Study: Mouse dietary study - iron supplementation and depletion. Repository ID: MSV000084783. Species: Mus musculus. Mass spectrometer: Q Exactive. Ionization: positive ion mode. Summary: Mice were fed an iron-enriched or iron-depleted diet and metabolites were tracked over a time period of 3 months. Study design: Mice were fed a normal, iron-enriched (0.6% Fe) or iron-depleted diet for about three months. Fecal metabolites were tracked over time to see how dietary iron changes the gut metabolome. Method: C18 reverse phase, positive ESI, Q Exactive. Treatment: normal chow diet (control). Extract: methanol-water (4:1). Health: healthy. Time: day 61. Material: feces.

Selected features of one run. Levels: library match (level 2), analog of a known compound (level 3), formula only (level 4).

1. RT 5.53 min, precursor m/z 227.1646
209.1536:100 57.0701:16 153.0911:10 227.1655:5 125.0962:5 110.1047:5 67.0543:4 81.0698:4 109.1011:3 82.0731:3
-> Ion formula C13H23O3+; adduct and structure open.
Fragment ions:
  227.1655: C13H23O3+ precursor
  209.1536: C13H21O2+
  153.0911: C9H13O2+
  125.0962: C8H13O+
  67.0543: C5H7+
  57.0701: C4H9+

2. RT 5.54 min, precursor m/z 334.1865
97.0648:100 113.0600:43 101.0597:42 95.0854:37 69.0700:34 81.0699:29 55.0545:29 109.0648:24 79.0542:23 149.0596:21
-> Ion C15H28NO7+, likely [M+NH4]+ of C15H24O7; structure open.
Fragment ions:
  149.0596: C9H9O2+
  113.0600: C6H9O2+
  109.0648: C7H9O+
  101.0597: C5H9O2+
  97.0648: C6H9O+
  95.0854: C7H11+
  81.0699: C6H9+
  79.0542: C6H7+
  69.0700: C5H9+
  55.0545: C4H7+
Ranked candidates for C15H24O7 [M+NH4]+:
  CC1(C)OCC(C2OC(C)(C)OC2C2OC(C)(C)OC2=O)O1 11%
  none of these 89%

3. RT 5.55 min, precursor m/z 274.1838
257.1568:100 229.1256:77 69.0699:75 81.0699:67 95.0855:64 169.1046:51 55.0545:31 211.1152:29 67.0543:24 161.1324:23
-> Ion formula C14H28NO2S+; adduct and structure open.
Fragment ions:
  257.1568: C14H25O2S+
  229.1256: C12H21O2S+
  211.1152: C12H19OS+
  169.1046: C10H17S+
  161.1324: C12H17+
  95.0855: C7H11+
  81.0699: C6H9+
  69.0699: C5H9+
  67.0543: C5H7+
  55.0545: C4H7+

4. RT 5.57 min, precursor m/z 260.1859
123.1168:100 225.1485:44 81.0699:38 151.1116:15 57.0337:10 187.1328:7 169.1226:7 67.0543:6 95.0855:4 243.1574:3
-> Ion formula C13H26NO4+; adduct and structure open.
Fragment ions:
  225.1485: C13H21O3+
  187.1328: C10H19O3+
  169.1226: C10H17O2+
  151.1116: C10H15O+
  123.1168: C9H15+
  95.0855: C7H11+
  81.0699: C6H9+
  67.0543: C5H7+
  57.0337: C3H5O+

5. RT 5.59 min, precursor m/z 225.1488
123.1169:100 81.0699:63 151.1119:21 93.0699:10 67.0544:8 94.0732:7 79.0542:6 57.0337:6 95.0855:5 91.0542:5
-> Ion formula C13H21O3+; adduct and structure open.
Fragment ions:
  151.1119: C10H15O+
  123.1169: C9H15+
  95.0855: C7H11+
  93.0699: C7H9+
  91.0542: C7H7+
  81.0699: C6H9+
  79.0542: C6H7+
  67.0544: C5H7+
  57.0337: C3H5O+

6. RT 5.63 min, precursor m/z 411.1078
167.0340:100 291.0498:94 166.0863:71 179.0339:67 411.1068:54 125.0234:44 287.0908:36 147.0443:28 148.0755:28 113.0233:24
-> Ion C22H19O8+, likely [M+H]+ of C22H18O8; structure open.
Fragment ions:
  411.1068: C22H19O8+ precursor
  291.0498: C14H11O7+
  287.0908: C16H15O5+
  179.0339: C9H7O4+
  167.0340: C8H7O4+
  147.0443: C9H7O2+
  125.0234: C6H5O3+
  113.0233: C5H5O3+

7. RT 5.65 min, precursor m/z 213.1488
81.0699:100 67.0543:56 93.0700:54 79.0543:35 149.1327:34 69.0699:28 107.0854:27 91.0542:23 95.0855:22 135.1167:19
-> Ion formula C12H21O3+; adduct and structure open.
Fragment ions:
  149.1327: C11H17+
  135.1167: C10H15+
  107.0854: C8H11+
  95.0855: C7H11+
  93.0700: C7H9+
  91.0542: C7H7+
  81.0699: C6H9+
  79.0543: C6H7+
  69.0699: C5H9+
  67.0543: C5H7+

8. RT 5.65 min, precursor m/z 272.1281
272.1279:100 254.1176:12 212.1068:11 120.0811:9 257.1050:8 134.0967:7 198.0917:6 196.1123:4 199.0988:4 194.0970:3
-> Ion formula C16H18NO3+; adduct and structure open.
Fragment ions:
  272.1279: C16H18NO3+ precursor
  257.1050: C15H15NO3+•
  254.1176: C16H16NO2+
  212.1068: C14H14NO+
  199.0988: C13H13NO+•
  198.0917: C13H12NO+
  196.1123: C14H14N+
  194.0970: C14H12N+
  134.0967: C9H12N+
  120.0811: C8H10N+

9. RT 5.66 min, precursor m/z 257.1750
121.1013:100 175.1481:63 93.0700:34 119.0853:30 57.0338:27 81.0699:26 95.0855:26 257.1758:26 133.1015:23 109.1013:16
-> Ion C14H25O4+, likely [M+H]+ of C14H24O4; structure open.
Fragment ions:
  257.1758: C14H25O4+ precursor
  175.1481: C13H19+
  133.1015: C10H13+
  121.1013: C9H13+
  119.0853: C9H11+
  109.1013: C8H13+
  95.0855: C7H11+
  93.0700: C7H9+
  81.0699: C6H9+
  57.0338: C3H5O+

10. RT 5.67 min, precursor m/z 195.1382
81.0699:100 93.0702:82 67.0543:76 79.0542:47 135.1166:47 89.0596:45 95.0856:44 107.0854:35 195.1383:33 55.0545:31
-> Ion formula C12H19O2+; adduct and structure open.
Fragment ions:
  195.1383: C12H19O2+ precursor
  135.1166: C10H15+
  107.0854: C8H11+
  95.0856: C7H11+
  93.0702: C7H9+
  81.0699: C6H9+
  79.0542: C6H7+
  67.0543: C5H7+
  55.0545: C4H7+

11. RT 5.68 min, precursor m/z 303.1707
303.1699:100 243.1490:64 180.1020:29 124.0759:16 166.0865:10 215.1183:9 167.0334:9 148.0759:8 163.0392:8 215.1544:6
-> Ion formula C17H23N2O3+; adduct and structure open.
Fragment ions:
  303.1699: C17H23N2O3+ precursor
  243.1490: C15H19N2O+
  215.1544: C14H19N2+
  215.1183: C13H15N2O+
  180.1020: C10H14NO2+
  166.0865: C9H12NO2+
  163.0392: C9H7O3+
  148.0759: C9H10NO+
  124.0759: C7H10NO+

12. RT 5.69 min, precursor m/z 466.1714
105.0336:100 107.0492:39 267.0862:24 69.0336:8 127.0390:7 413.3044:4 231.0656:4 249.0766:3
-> Ion C22H28NO10+, likely [M+NH4]+ of C22H24O10; structure open.
Fragment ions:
  267.0862: C13H15O6+
  127.0390: C6H7O3+
  107.0492: C7H7O+
  105.0336: C7H5O+
  69.0336: C4H5O+

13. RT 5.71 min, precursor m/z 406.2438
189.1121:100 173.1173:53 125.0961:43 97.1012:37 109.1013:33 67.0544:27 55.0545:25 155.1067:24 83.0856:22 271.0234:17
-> Ion C19H36NO8+, likely [M+NH4]+ of C19H32O8; structure open. Likely class: Fatty Acyls.
Fragment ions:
  189.1121: C9H17O4+
  173.1173: C9H17O3+
  155.1067: C9H15O2+
  125.0961: C8H13O+
  109.1013: C8H13+
  97.1012: C7H13+
  83.0856: C6H11+
  67.0544: C5H7+
  55.0545: C4H7+
Ranked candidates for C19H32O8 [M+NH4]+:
  9-(8-carboxyoctanoyloxymethoxy)-9-oxononanoic acid, O=C(O)CCCCCCCC(=O)OCOC(=O)CCCCCCCC(=O)O 20%
  O=C(O)CCCCCCCC(=O)OC(CCCCCCCC(=O)O)C(=O)O (in silico) 3%
  none of these 77%

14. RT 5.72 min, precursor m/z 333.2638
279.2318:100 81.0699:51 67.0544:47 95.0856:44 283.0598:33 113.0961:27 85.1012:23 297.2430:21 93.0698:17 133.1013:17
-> Ion C18H37O5+, likely [M+H]+ of C18H36O5; structure open.
Fragment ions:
  297.2430: C18H33O3+
  279.2318: C18H31O2+
  133.1013: C10H13+
  113.0961: C7H13O+
  95.0856: C7H11+
  93.0698: C7H9+
  85.1012: C6H13+
  81.0699: C6H9+
  67.0544: C5H7+
Ranked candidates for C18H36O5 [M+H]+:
  CCCCCC(O)C(O)CC(O)CCCCCCCCC(=O)O (in silico) 5%
  9,10,13-trihydroxystearic acid, CCCCCC(O)CCC(O)C(O)CCCCCCCC(=O)O 4%
  9,12,13-trihydroxyoctadecanoic acid, CCCCCC(O)C(O)CCC(O)CCCCCCCC(=O)O (in silico) 3%
  none of these 88%

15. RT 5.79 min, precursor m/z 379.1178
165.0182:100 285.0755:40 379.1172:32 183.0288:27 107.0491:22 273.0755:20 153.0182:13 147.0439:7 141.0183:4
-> Ion C22H19O6+, likely [M+H]+ of C22H18O6; structure open. Likely class: Diarylheptanoids.
Fragment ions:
  379.1172: C22H19O6+ precursor
  285.0755: C16H13O5+
  273.0755: C15H13O5+
  183.0288: C8H7O5+
  165.0182: C8H5O4+
  153.0182: C7H5O4+
  147.0439: C9H7O2+
  107.0491: C7H7O+
Ranked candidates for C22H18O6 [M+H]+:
  Phelligrin A, O=C1CC(c2ccc(O)cc2)Oc2cc(O)c(Cc3ccccc3O)c(O)c21 13%
  O=C1CC(c2ccc(O)cc2)Oc2c(Cc3ccccc3O)c(O)cc(O)c21 (in silico) 4%
  none of these 83%

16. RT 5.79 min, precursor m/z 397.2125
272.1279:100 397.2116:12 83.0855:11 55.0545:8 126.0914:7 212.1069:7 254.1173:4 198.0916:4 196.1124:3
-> Ion formula C23H29N2O4+; adduct and structure open.
Fragment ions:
  397.2116: C23H29N2O4+ precursor
  272.1279: C16H18NO3+
  212.1069: C14H14NO+
  126.0914: C7H12NO+
  83.0855: C6H11+
  55.0545: C4H7+

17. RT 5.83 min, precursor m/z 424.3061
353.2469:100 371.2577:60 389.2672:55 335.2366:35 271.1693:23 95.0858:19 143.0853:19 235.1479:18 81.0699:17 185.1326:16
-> Formula C24H38O5, ion [M+NH4]+. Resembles 3-Dehydrocholic acid (CC(CCC(=O)O)C1CCC2C3C(O)CC4CC(=O)CCC4(C)C3CC(O)C12C) but not peak for peak; possibly an isomer.
Fragment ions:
  371.2577: C24H35O3+
  353.2469: C24H33O2+
  335.2366: C24H31O+
  185.1326: C14H17+
  143.0853: C11H11+
  95.0858: C7H11+
  81.0699: C6H9+

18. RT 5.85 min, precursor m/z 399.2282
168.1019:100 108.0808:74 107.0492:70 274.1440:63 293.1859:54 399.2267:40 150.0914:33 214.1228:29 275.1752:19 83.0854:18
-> Ion C23H31N2O4+, likely [M+H]+ of C23H30N2O4; structure open.
Fragment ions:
  399.2267: C23H31N2O4+ precursor
  293.1859: C16H25N2O3+
  275.1752: C16H23N2O2+
  274.1440: C16H20NO3+
  214.1228: C14H16NO+
  168.1019: C9H14NO2+
  150.0914: C9H12NO+
  108.0808: C7H10N+
  107.0492: C7H7O+
  83.0854: C6H11+

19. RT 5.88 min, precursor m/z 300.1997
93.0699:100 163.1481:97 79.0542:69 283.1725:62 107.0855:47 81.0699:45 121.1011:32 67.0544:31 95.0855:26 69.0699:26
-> Ion formula C16H30NO2S+; adduct and structure open.
Fragment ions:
  283.1725: C16H27O2S+
  163.1481: C12H19+
  121.1011: C9H13+
  107.0855: C8H11+
  95.0855: C7H11+
  93.0699: C7H9+
  81.0699: C6H9+
  79.0542: C6H7+
  69.0699: C5H9+
  67.0544: C5H7+

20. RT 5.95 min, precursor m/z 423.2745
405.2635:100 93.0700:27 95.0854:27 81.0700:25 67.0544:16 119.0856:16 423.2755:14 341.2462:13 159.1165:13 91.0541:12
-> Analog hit: cholic acid | CC(CCC(=O)O)C1CCC2C3C(O)CC4CC(O)CCC4(C)C3CC(O)C12C | [M+H-H2O]+ | delta +31.9898 | +O2. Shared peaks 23, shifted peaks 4. That gives C24H39O6+. The link is tentative.
Fragment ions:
  423.2755: C24H39O6+ precursor
  405.2635: C24H37O5+
  341.2462: C23H33O2+
  159.1165: C12H15+
  119.0856: C9H11+
  95.0854: C7H11+
  93.0700: C7H9+
  91.0541: C7H7+
  81.0700: C6H9+
  67.0544: C5H7+

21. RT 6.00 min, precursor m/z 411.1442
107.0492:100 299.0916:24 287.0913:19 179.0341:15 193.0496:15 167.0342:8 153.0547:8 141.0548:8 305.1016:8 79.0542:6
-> Ion C23H23O7+, likely [M+H]+ of C23H22O7; structure open.
Fragment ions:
  305.1016: C16H17O6+
  299.0916: C17H15O5+
  287.0913: C16H15O5+
  193.0496: C10H9O4+
  179.0341: C9H7O4+
  167.0342: C8H7O4+
  153.0547: C8H9O3+
  141.0548: C7H9O3+
  107.0492: C7H7O+
  79.0542: C6H7+

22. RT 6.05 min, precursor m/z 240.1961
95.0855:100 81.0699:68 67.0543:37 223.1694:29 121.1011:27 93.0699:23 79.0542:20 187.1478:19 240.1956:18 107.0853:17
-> Ion formula C14H26NO2+; adduct and structure open.
Fragment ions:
  240.1956: C14H26NO2+ precursor
  223.1694: C14H23O2+
  187.1478: C14H19+
  121.1011: C9H13+
  107.0853: C8H11+
  95.0855: C7H11+
  93.0699: C7H9+
  81.0699: C6H9+
  79.0542: C6H7+
  67.0543: C5H7+

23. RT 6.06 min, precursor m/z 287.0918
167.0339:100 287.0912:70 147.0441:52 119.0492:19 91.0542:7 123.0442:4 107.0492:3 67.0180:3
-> Sakuranetin, C16H14O5, [M+H]+, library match (level 2). SMILES COc1cc(O)c2c(c1)OC(c1ccc(O)cc1)CC2=O Possibly an in-source product of 21.
Fragment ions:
  287.0912: C16H15O5+ precursor
  167.0339: C8H7O4+
  147.0441: C9H7O2+
  123.0442: C7H7O2+
  119.0492: C8H7O+
  107.0492: C7H7O+
  91.0542: C7H7+ benzyl/tropylium
  67.0180: C4H3O+

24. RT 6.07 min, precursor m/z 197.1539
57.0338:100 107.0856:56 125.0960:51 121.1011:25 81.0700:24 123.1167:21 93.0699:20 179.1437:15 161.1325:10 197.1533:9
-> Ion formula C12H21O2+; adduct and structure open.
Fragment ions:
  197.1533: C12H21O2+ precursor
  179.1437: C12H19O+
  161.1325: C12H17+
  125.0960: C8H13O+
  123.1167: C9H15+
  121.1011: C9H13+
  107.0856: C8H11+
  93.0699: C7H9+
  81.0700: C6H9+
  57.0338: C3H5O+

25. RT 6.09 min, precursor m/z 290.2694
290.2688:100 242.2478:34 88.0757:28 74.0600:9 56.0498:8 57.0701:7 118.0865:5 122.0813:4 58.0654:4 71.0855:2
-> Ion formula C16H36NO3+; adduct and structure open. Likely class: Organonitrogen compounds.
Fragment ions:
  290.2688: C16H36NO3+ precursor
  242.2478: C15H32NO+
  122.0813: C4H12NO3+
  118.0865: C5H12NO2+
  88.0757: C4H10NO+
  74.0600: C3H8NO+
  71.0855: C5H11+
  58.0654: C3H8N+
  57.0701: C4H9+
  56.0498: C3H6N+

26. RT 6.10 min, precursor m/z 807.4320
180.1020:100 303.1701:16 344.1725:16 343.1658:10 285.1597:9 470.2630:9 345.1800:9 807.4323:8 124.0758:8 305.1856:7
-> No confident match or formula.

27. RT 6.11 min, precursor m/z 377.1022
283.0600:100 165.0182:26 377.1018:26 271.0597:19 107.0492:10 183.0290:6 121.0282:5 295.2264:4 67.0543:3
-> Ion C22H17O6+, likely [M+H]+ of C22H16O6; structure open. Likely class: Diarylheptanoids.
Fragment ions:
  377.1018: C22H17O6+ precursor
  283.0600: C16H11O5+
  271.0597: C15H11O5+
  183.0290: C8H7O5+
  165.0182: C8H5O4+
  121.0282: C7H5O2+
  107.0492: C7H7O+

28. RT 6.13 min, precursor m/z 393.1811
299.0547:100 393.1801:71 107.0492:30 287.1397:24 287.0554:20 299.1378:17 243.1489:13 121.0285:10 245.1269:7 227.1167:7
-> No confident match or formula.

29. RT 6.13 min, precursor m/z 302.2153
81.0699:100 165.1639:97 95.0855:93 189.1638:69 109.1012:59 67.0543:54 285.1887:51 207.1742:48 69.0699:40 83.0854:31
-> Ion formula probably C16H32NO2S+.
Fragment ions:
  285.1887: C16H29O2S+
  207.1742: C14H23O+
  189.1638: C14H21+
  165.1639: C12H21+
  109.1012: C8H13+
  95.0855: C7H11+
  83.0854: C6H11+
  81.0699: C6H9+
  69.0699: C5H9+
  67.0543: C5H7+

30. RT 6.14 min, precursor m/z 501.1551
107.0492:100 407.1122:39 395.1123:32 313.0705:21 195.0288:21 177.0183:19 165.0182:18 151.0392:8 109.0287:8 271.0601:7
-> Ion C29H25O8+, likely [M+H]+ of C29H24O8; structure open. Likely class: Diarylheptanoids.
Fragment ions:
  407.1122: C23H19O7+
  395.1123: C22H19O7+
  313.0705: C17H13O6+
  271.0601: C15H11O5+
  195.0288: C9H7O5+
  177.0183: C9H5O4+
  165.0182: C8H5O4+
  151.0392: C8H7O3+
  109.0287: C6H5O2+
  107.0492: C7H7O+
Ranked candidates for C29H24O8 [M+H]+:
  gericudranin D, O=C1c2c(O)c(Cc3ccc(O)cc3)c(O)c(Cc3ccc(O)cc3)c2OC(c2ccc(O)cc2)C1O 13%
  none of these 87%

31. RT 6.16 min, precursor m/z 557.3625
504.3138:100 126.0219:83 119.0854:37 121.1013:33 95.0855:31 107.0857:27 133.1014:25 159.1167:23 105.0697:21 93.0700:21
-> Ion C29H53N2O6S+, likely [M+NH4]+ of C29H49NO6S; structure open. Likely class: Steroids and steroid derivatives.
Fragment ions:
  504.3138: C29H46NO4S+
  159.1167: C12H15+
  133.1014: C10H13+
  126.0219: C2H8NO3S+
  121.1013: C9H13+
  119.0854: C9H11+
  107.0857: C8H11+
  105.0697: C8H9+
  95.0855: C7H11+
  93.0700: C7H9+

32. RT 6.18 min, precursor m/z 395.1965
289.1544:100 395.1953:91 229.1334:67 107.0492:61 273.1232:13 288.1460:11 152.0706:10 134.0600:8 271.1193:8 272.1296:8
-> Ion C23H27N2O4+, likely [M+H]+ of C23H26N2O4; structure open.
Fragment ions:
  395.1953: C23H27N2O4+ precursor
  289.1544: C16H21N2O3+
  288.1460: C16H20N2O3+•
  273.1232: C15H17N2O3+
  229.1334: C14H17N2O+
  152.0706: C8H10NO2+
  134.0600: C8H8NO+
  107.0492: C7H7O+

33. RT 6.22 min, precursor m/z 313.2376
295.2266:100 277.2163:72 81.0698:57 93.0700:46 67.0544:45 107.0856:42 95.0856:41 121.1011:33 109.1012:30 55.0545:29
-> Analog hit: FA 18:2;O3 | [M+H-H2O]+ | delta +2.0157 | +H2. (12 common, 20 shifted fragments) Ion formula C18H33O4+. Suggests two more hydrogens (a reduced form). The formula is firmer than the structure.
Fragment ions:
  295.2266: C18H31O3+
  277.2163: C18H29O2+
  121.1011: C9H13+
  109.1012: C8H13+
  107.0856: C8H11+
  95.0856: C7H11+
  93.0700: C7H9+
  81.0698: C6H9+
  67.0544: C5H7+
  55.0545: C4H7+

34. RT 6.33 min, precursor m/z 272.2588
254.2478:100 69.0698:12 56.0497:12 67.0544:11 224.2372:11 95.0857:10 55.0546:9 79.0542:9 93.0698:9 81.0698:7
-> Level 3: related to the [M+H]+ ion of 1-(hydroxyamino)pentadecan-2-ol, CCCCCCCCCCCCCC(O)CNO, with +C (+12.0000 Da). 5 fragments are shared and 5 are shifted. That gives C16H33NO2 ([M+H]+). The link is tentative.
Fragment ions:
  254.2478: C16H32NO+
  224.2372: C15H30N+
  95.0857: C7H11+
  93.0698: C7H9+
  81.0698: C6H9+
  79.0542: C6H7+
  69.0698: C5H9+
  67.0544: C5H7+
  56.0497: C3H6N+
  55.0546: C4H7+

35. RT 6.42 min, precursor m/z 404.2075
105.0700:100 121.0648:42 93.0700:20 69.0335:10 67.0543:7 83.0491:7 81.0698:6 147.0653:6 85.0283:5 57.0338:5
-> Ion C22H30NO6+, likely [M+NH4]+ of C22H26O6; structure open.
Fragment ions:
  147.0653: C6H11O4+
  121.0648: C8H9O+
  105.0700: C8H9+
  93.0700: C7H9+
  85.0283: C4H5O2+
  83.0491: C5H7O+
  81.0698: C6H9+
  69.0335: C4H5O+
  67.0543: C5H7+
  57.0338: C3H5O+
Ranked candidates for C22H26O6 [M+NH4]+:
  Cc1ccc(C2OC3COC(c4ccc(C)cc4)OC3C(C(O)CO)O2)cc1 47%
  Cc1ccc(C2OCC(C(O)C(O)C3COC(c4ccc(C)cc4)O3)O2)cc1 9%
  Cc1ccccc1C1OC2COC(c3ccccc3C)OC2C(C(O)CO)O1 4%
  Cc1ccc(C2OCC(C3OC(c4ccc(C)cc4)OC3C(O)CO)O2)cc1 3%
  none of these 37%

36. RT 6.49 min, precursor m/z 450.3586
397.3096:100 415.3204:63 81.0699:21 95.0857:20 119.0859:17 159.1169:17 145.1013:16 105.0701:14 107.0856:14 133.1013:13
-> Ion formula C27H48NO4+; adduct and structure open. Likely class: Steroids and steroid derivatives.
Fragment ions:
  415.3204: C27H43O3+
  397.3096: C27H41O2+
  159.1169: C12H15+
  145.1013: C11H13+
  133.1013: C10H13+
  119.0859: C9H11+
  107.0856: C8H11+
  105.0701: C8H9+
  95.0857: C7H11+
  81.0699: C6H9+

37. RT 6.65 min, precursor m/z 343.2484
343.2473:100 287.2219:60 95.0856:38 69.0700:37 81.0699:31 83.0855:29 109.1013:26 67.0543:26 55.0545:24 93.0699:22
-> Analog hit: MG 16:1 | [M+H-H2O]+ | delta +31.9898 | +O2. (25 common, 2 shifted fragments) Ion formula C19H35O5+. Suggests two more oxygens. The formula is firmer than the structure.
Fragment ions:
  343.2473: C19H35O5+ precursor
  109.1013: C8H13+
  95.0856: C7H11+
  93.0699: C7H9+
  83.0855: C6H11+
  81.0699: C6H9+
  69.0700: C5H9+
  67.0543: C5H7+
  55.0545: C4H7+

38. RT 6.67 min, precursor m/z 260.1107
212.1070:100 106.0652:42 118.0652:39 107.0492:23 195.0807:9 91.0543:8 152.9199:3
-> Ion C15H18NOS+, likely [M+H]+ of C15H17NOS; structure open.
Fragment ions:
  212.1070: C14H14NO+
  195.0807: C14H11O+
  118.0652: C8H8N+
  107.0492: C7H7O+
  106.0652: C7H8N+
  91.0543: C7H7+
Ranked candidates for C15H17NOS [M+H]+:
  CSCc1ccccc1NCc1ccccc1O (in silico) 20%
  none of these 80%
